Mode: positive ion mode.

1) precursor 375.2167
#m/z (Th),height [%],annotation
237.164,29,C18H21+ (loss of C4H10O5)
241.123,26,C16H17O2+ (loss of C6H14O3)
255.138,30,C17H19O2+ (loss of C5H12O3)
269.154,31,C18H21O2+ (loss of C4H10O3)
283.133,28,
283.169,43,C19H23O2+ (loss of C3H8O3)
297.185,29,C20H25O2+ (loss of C2H6O3)
311.164,49,
343.190,100,C21H27O4+ (loss of CH4O)
375.217,40,C22H31O5+ (precursor)
Ion formula C22H31O5+; adduct and structure open. Elutes at 599 s.

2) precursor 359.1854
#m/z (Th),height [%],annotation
133.101,49,C10H13+
157.101,47,C12H13+
171.117,46,C13H15+ (loss of C8H12O5)
225.128,53,C16H17O+ (loss of C5H10O4)
239.143,45,C17H19O+ (loss of C4H8O4)
241.122,100,C16H17O2+ (loss of C5H10O3)
267.139,49,C18H19O2+ (loss of C3H8O3)
281.154,50,C19H21O2+ (loss of C2H6O3)
299.165,76,C19H23O3+ (loss of C2H4O2)
359.185,92,C21H27O5+ (precursor)
Ion formula C21H27O5+; adduct and structure open. Elutes at 600 s.

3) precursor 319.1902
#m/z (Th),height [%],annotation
119.086,48,C9H11+
157.101,58,C12H13+ (loss of C7H14O4)
171.117,54,C13H15+ (loss of C6H12O4)
185.133,46,C14H17+ (loss of C5H10O4)
199.112,53,C14H15O+ (loss of C5H12O3)
241.158,45,C17H21O+ (loss of C2H6O3)
259.133,88,C16H19O3+ (loss of C3H8O)
259.170,60,C17H23O2+ (loss of C2H4O2)
287.164,75,C18H23O3+ (loss of CH4O)
319.190,100,C19H27O4+ (precursor)
Ion formula C19H27O4+; adduct and structure open. Elutes at 602 s.

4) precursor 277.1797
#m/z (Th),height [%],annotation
89.060,84,
119.086,43,C9H11+ (loss of C8H14O3)
157.101,47,C12H13+ (loss of C5H12O3)
199.148,54,C15H19+ (loss of C2H6O3)
203.107,40,C13H15O2+ (loss of C4H10O)
203.143,39,C14H19O+ (loss of C3H6O2)
217.123,67,C14H17O2+ (loss of C3H8O)
217.159,59,C15H21O+ (loss of C2H4O2)
245.154,100,C16H21O2+ (loss of CH4O)
277.181,72,C17H25O3+ (precursor)
Ion formula C17H25O3+; adduct and structure open. Elutes at 602 s.

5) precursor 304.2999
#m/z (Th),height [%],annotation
91.055,47,C7H7+
95.086,1,
107.086,1,
205.122,2,
206.126,3,
212.237,25,C14H30N+ (loss of C7H8)
244.143,1,
244.171,1,
272.171,1,
304.300,100,C21H38N+ (precursor)
Benzododecinium, CCCCCCCCCCCC[N+](C)(C)Cc1ccccc1 or a close isomer (C21H38N, [M]+). Class: Benzene and substituted derivatives. Elutes at 602 s.
Structure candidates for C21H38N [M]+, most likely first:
- Benzododecinium, CCCCCCCCCCCC[N+](C)(C)Cc1ccccc1 0.96
- other 0.04

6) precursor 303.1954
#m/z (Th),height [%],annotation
81.071,25,C6H9+
85.102,18,C6H13+
95.086,50,C7H11+
109.102,26,C8H13+ (loss of C11H14O3)
123.081,17,C8H11O+ (loss of C11H16O2)
151.075,21,C9H11O2+ (loss of C10H16O)
243.138,37,C16H19O2+ (loss of C3H8O)
271.133,18,
285.243,39,
303.196,100,C19H27O3+ (precursor)
Ion formula C19H27O3+; adduct and structure open. Elutes at 603 s.

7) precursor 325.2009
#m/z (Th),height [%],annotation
111.044,5,C6H7O2+
153.055,9,C8H9O3+ (loss of C10H20O2)
181.050,5,C9H9O4+ (loss of C9H20O)
181.122,3,
191.107,6,C12H15O2+ (loss of C6H14O3)
209.117,100,C12H17O3+ (loss of C6H12O2)
237.112,85,C13H17O4+ (loss of C5H12O)
269.138,17,C14H21O5+ (loss of C4H8)
293.175,7,C17H25O4+ (loss of CH4O)
325.202,4,C18H29O5+ (precursor)
Tentative composition C18H29O5+. Elutes at 604 s.

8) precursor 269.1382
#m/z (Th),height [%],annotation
111.044,10,C6H7O2+ (loss of C8H14O3)
125.024,9,C6H5O3+ (loss of C8H16O2)
153.055,13,C8H9O3+ (loss of C6H12O2)
157.050,7,C7H9O4+ (loss of C7H12O)
181.086,22,C10H13O3+ (loss of C4H8O2)
191.107,9,C12H15O2+ (loss of C2H6O3)
209.117,100,C12H17O3+ (loss of C2H4O2)
213.112,34,C11H17O4+ (loss of C3H4O)
237.091,8,
237.112,44,C13H17O4+ (loss of CH4O)
Ion C14H21O5+, likely [M+H]+ of C14H20O5; structure open. Elutes at 604 s.

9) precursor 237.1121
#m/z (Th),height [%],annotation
93.070,30,C7H9+ (loss of C6H8O4)
95.086,33,C7H11+ (loss of C6H6O4)
107.086,40,C8H11+ (loss of C5H6O4)
121.101,44,C9H13+ (loss of C4H4O4)
145.101,29,
159.117,34,C12H15+ (loss of CH2O4)
163.112,91,C11H15O+ (loss of C2H2O3)
177.128,44,
205.122,36,
209.117,100,C12H17O3+ (loss of CO)
Ion formula C13H17O4+; adduct and structure open. Elutes at 605 s.

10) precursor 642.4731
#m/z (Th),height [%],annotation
81.070,10,C6H9+
93.070,12,C7H9+
95.050,10,C6H7O+
95.086,9,C7H11+
107.086,13,C8H11+
109.102,8,C8H13+
119.086,9,C9H11+
606.452,14,C39H60NO4+ (loss of 2 H2O)
624.462,42,C39H62NO5+ (loss of H2O)
642.474,100,C39H64NO6+ (precursor)
Ion formula C39H64NO6+; adduct and structure open. Elutes at 606 s.

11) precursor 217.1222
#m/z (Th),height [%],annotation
119.086,19,C9H11+ (loss of C5H6O2)
143.086,17,C11H11+ (loss of C3H6O2)
147.080,16,C10H11O+ (loss of C4H6O)
157.101,41,C12H13+ (loss of C2H4O2)
161.096,30,C11H13O+ (loss of C3H4O)
171.117,54,C13H15+ (loss of CH2O2)
175.112,20,C12H15O+ (loss of C2H2O)
189.128,23,C13H17O+ (loss of CO)
202.099,54,C13H14O2+•
217.123,100,C14H17O2+ (precursor)
Ion formula C14H17O2+; adduct and structure open. Elutes at 606 s.

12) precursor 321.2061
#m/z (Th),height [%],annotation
97.029,29,C5H5O2+
135.081,7,C9H11O+ (loss of C10H18O3)
177.128,10,C12H17O+ (loss of C7H12O3)
187.112,9,C13H15O+ (loss of C6H14O3)
191.143,46,C13H19O+ (loss of C6H10O3)
201.127,7,C14H17O+ (loss of C5H12O3)
219.138,100,C14H19O2+ (loss of C5H10O2)
229.123,8,
289.180,19,C18H25O3+ (loss of CH4O)
321.206,87,C19H29O4+ (precursor)
Ion formula C19H29O4+; adduct and structure open. Elutes at 607 s.

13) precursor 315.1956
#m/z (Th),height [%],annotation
187.112,69,C13H15O+ (loss of C7H12O2)
199.112,17,C14H15O+ (loss of C6H12O2)
213.128,16,C15H17O+ (loss of C5H10O2)
227.143,16,C16H19O+ (loss of C4H8O2)
229.195,16,C17H25+ (loss of C3H2O3)
241.122,19,C16H17O2+ (loss of C4H10O)
255.138,28,C17H19O2+ (loss of C3H8O)
283.133,21,
297.184,29,
315.196,100,C20H27O3+ (precursor)
Ion formula C20H27O3+; adduct and structure open. Elutes at 608 s.

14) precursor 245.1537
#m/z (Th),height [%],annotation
109.065,8,C7H9O+ (loss of C9H12O)
121.065,8,C8H9O+ (loss of C8H12O)
137.096,24,C9H13O+ (loss of C7H8O)
149.096,34,C10H13O+ (loss of C6H8O)
157.101,11,C12H13+ (loss of C4H8O2)
161.096,11,C11H13O+ (loss of C5H8O)
171.117,9,C13H15+ (loss of C3H6O2)
185.133,32,C14H17+ (loss of C2H4O2)
227.143,23,C16H19O+ (loss of H2O)
245.154,100,C16H21O2+ (precursor)
Ion formula C16H21O2+; adduct and structure open. Elutes at 611 s.

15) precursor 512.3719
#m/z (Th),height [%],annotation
86.097,12,C5H12N+
93.070,4,C7H9+
104.107,100,C5H14NO+
107.086,4,C8H11+
109.102,6,C8H13+
119.086,5,C9H11+
125.000,6,C2H6O4P+
145.101,6,
184.074,16,C5H15NO4P+
512.374,20,C25H55NO7P+ (precursor)
Ion formula C25H55NO7P+; adduct and structure open. Class: Glycerophospholipids. Elutes at 612 s.

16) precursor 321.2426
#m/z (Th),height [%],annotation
81.071,43,C6H9+
93.070,43,C7H9+
95.086,53,C7H11+
107.086,75,C8H11+
109.102,77,C8H13+
121.101,70,C9H13+
123.117,49,C9H15+ (loss of C11H18O3)
149.133,100,C11H17+ (loss of C9H16O3)
187.112,43,
303.232,52,C20H31O2+ (loss of H2O)
Ion C20H33O3+, likely [M+H]+ of C20H32O3; structure open. Elutes at 613 s.

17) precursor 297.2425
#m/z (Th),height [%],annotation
81.071,50,C6H9+
95.086,64,C7H11+
109.102,100,C8H13+ (loss of C10H20O3)
121.101,52,C9H13+ (loss of C9H20O3)
133.101,52,C10H13+ (loss of C8H20O3)
145.101,45,
149.133,51,C11H17+ (loss of C7H16O3)
233.154,56,
237.128,63,
279.232,100,C18H31O2+ (loss of H2O)
Ion formula C18H33O3+; adduct and structure open. Elutes at 614 s.

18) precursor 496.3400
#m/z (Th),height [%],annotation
86.097,19,C5H12N+
95.086,1,
104.107,89,C5H14NO+
125.000,8,C2H6O4P+
184.074,100,C5H15NO4P+
258.111,1,
299.258,2,
313.274,3,
478.330,9,C24H49NO6P+ (loss of H2O)
496.340,18,C24H51NO7P+ (precursor)
Level 3: LPC 16:0 | C24H50NO7P | [M+H]+. Elutes at 615 s.

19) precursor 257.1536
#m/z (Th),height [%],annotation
95.050,9,C6H7O+ (loss of C11H14O)
109.065,7,C7H9O+ (loss of C10H12O)
119.086,10,C9H11+ (loss of C8H10O2)
137.060,100,C8H9O2+ (loss of C9H12)
183.117,7,C14H15+ (loss of C3H6O2)
197.096,9,C14H13O+ (loss of C3H8O)
197.133,17,C15H17+ (loss of C2H4O2)
211.148,8,C16H19+ (loss of CH2O2)
239.144,11,C17H19O+ (loss of H2O)
257.154,52,C17H21O2+ (precursor)
Ion formula C17H21O2+; adduct and structure open. Elutes at 615 s.

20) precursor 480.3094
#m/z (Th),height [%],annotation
81.071,12,C6H9+
93.071,8,C7H9+
95.086,16,C7H11+
107.086,12,C8H11+
109.101,11,C8H13+
121.101,10,C9H13+
133.101,10,C10H13+
308.294,10,
339.290,100,C21H39O3+ (loss of C2H8NO4P)
431.199,11,
LPE 18:1, C23H46NO7P, [M+H]+; lysophosphatidylethanolamine by its class-specific fragments. Elutes at 618 s.

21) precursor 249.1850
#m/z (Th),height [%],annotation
133.101,8,C10H13+ (loss of C6H12O2)
137.060,10,C8H9O2+ (loss of C8H16)
147.117,8,C11H15+ (loss of C5H10O2)
161.096,6,C11H13O+ (loss of C5H12O)
161.133,6,C12H17+ (loss of C4H8O2)
175.112,15,C12H15O+ (loss of C4H10O)
189.127,14,C13H17O+ (loss of C3H8O)
193.122,60,C12H17O2+ (loss of C4H8)
217.122,6,
249.185,100,C16H25O2+ (precursor)
Ion formula C16H25O2+; adduct and structure open. Elutes at 618 s.

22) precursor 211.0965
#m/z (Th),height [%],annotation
95.086,49,C7H11+ (loss of C4H4O4)
101.024,69,C4H5O3+ (loss of C7H10O)
109.065,30,C7H9O+ (loss of C4H6O3)
111.081,40,C7H11O+ (loss of C4H4O3)
123.081,39,C8H11O+ (loss of C3H4O3)
141.055,14,C7H9O3+ (loss of C4H6O)
143.034,38,C6H7O4+ (loss of C5H8)
151.075,73,C9H11O2+ (loss of C2H4O2)
183.102,26,C10H15O3+ (loss of CO)
211.096,100,C11H15O4+ (precursor)
Ion formula C11H15O4+; adduct and structure open. Elutes at 619 s.

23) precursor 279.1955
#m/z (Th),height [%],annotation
119.086,3,
131.086,4,C10H11+ (loss of C7H16O3)
145.101,24,
159.117,23,C12H15+ (loss of C5H12O3)
191.107,15,C12H15O2+ (loss of C5H12O)
201.164,26,C15H21+ (loss of C2H6O3)
205.122,9,C13H17O2+ (loss of C4H10O)
219.174,6,C15H23O+ (loss of C2H4O2)
247.169,100,C16H23O2+ (loss of CH4O)
279.195,4,C17H27O3+ (precursor)
Ion formula C17H27O3+; adduct and structure open. Elutes at 619 s.

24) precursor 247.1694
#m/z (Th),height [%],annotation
119.086,10,C9H11+ (loss of C7H12O2)
124.087,37,
131.086,11,C10H11+ (loss of C6H12O2)
145.101,49,
159.117,40,C12H15+ (loss of C4H8O2)
191.107,21,C12H15O2+ (loss of C4H8)
201.164,35,C15H21+ (loss of CH2O2)
205.122,12,C13H17O2+ (loss of C3H6)
219.174,9,C15H23O+ (loss of CO)
247.169,100,C16H23O2+ (precursor)
Ion formula C16H23O2+; adduct and structure open. Elutes at 619 s.

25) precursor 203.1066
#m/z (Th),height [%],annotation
105.070,5,C8H9+ (loss of C5H6O2)
119.086,3,
133.101,7,C10H13+ (loss of C3H2O2)
147.081,3,
147.117,3,
157.101,3,
161.096,100,C11H13O+ (loss of C2H2O)
175.112,18,C12H15O+ (loss of CO)
185.133,5,
203.107,48,C13H15O2+ (precursor)
Ion formula C13H15O2+; adduct and structure open. Elutes at 620 s.

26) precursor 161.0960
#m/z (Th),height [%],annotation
91.055,6,C7H7+ (loss of C4H6O)
93.070,3,C7H9+ (loss of C4H4O)
105.070,27,C8H9+ (loss of C3H4O)
119.086,4,C9H11+ (loss of C2H2O)
121.065,3,C8H9O+ (loss of C3H4)
131.086,3,C10H11+ (loss of CH2O)
133.065,4,
133.101,25,C10H13+ (loss of CO)
146.073,8,C10H10O+•
161.096,100,C11H13O+ (precursor)
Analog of 4-Phenyl-3-buten-2-one (CC(=O)C=Cc1ccccc1); mass difference +14.0157, +CH2. Formula C11H12O, [M+H]+. Most simply one more CH2 (methylated form or homolog), position undetermined. Treat the relationship as a lead only. Possibly an in-source product of scan 25. Elutes at 620 s.

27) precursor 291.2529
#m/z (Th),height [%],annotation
85.102,23,C6H13+
89.060,100,
95.086,4,
107.071,5,C4H11O3+ (loss of C12H24O)
133.086,18,
149.096,7,
151.097,36,C6H15O4+ (loss of C10H20)
231.138,4,
259.169,3,
273.185,5,
Ion C16H35O4+, likely [M+H]+ of C16H34O4; structure open. Elutes at 621 s.
Structure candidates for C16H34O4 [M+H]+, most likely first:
- 2-[2-(2-decoxyethoxy)ethoxy]ethanol, CCCCCCCCCCOCCOCCOCCO 0.30
- 2-[2-[2-(8-methylnonoxy)ethoxy]ethoxy]ethanol, CC(C)CCCCCCCOCCOCCOCCO 0.16
- 2-[2-[2-(7-methylnonoxy)ethoxy]ethoxy]ethanol, CCC(C)CCCCCCOCCOCCOCCO 0.06
- 2-[2-[2-(3-methylnonoxy)ethoxy]ethoxy]ethanol, CCCCCCC(C)CCOCCOCCOCCO 0.06
- other 0.42

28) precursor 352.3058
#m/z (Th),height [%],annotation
85.102,21,C6H13+
89.060,100,
107.071,6,C4H11O3+
133.086,45,
151.097,7,C6H15O4+
177.112,11,
195.123,54,C8H19O5+ (loss of C10H23N)
229.216,4,
275.165,4,
335.279,38,C18H39O5+ (loss of NH3)
Ion C18H42NO5+, likely [M+NH4]+ of C18H38O5; structure open. Class: Organooxygen compounds. Elutes at 621 s.
Structure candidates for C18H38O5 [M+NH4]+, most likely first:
- 2-[2-[2-(2-decoxyethoxy)ethoxy]ethoxy]ethanol, CCCCCCCCCCOCCOCCOCCOCCO 0.37
- 2-[2-[2-[2-(8-methylnonoxy)ethoxy]ethoxy]ethoxy]ethanol, CC(C)CCCCCCCOCCOCCOCCOCCO 0.05
- other 0.58

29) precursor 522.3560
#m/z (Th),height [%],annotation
86.097,21,C5H12N+
95.086,2,
104.107,87,C5H14NO+
109.101,3,
121.101,3,
125.000,8,C2H6O4P+
133.101,3,
184.073,100,C5H15NO4P+
504.346,9,C26H51NO6P+ (loss of H2O)
522.357,19,C26H53NO7P+ (precursor)
[M+H]+ of LPC 18:1, C26H52NO7P (rule-based lipid annotation). Double-bond position and branching are not determined. Elutes at 621 s.

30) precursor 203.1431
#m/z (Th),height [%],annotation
119.086,4,C9H11+ (loss of C5H8O)
133.101,1,
143.086,2,C11H11+ (loss of C3H8O)
157.101,6,C12H13+ (loss of C2H6O)
159.117,1,C12H15+ (loss of C2H4O)
161.096,4,C11H13O+ (loss of C3H6)
161.133,3,C12H17+ (loss of C2H2O)
170.109,14,C13H14+•
185.133,31,C14H17+ (loss of H2O)
203.143,100,C14H19O+ (precursor)
Ion formula C14H19O+; adduct and structure open. Elutes at 622 s.

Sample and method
Source given for the study: environmental samples
Mass spectrometer: Q Exactive
Preparation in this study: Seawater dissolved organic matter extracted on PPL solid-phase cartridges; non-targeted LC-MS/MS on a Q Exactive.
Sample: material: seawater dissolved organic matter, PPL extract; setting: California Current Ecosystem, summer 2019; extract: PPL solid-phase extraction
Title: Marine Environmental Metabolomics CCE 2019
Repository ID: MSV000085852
